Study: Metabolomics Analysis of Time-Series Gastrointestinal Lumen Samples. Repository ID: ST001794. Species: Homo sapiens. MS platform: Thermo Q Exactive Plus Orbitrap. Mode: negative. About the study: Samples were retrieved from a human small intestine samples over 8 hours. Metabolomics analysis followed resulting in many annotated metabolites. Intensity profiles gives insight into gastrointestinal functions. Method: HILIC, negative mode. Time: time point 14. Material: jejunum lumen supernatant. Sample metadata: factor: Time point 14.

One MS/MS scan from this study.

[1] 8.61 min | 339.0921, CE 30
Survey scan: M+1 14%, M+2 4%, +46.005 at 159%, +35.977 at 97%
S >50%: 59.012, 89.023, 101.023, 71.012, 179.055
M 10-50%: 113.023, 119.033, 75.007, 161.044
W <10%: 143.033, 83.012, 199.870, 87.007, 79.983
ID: The ion is C12H19O11-. Estimated probability 1.00.
Peaks:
m/z 59.012 C2H3O2-
m/z 71.012 C3H3O2-
m/z 75.007 C2H3O3-
m/z 83.012 C4H3O2-
m/z 87.007 C3H3O3-
m/z 89.023 C3H5O3-
m/z 101.023 C4H5O3-
m/z 113.023 C5H5O3-
m/z 119.033 C4H7O4-
m/z 143.033 C6H7O4-
m/z 161.044 C6H9O5-
m/z 179.055 C6H11O6-
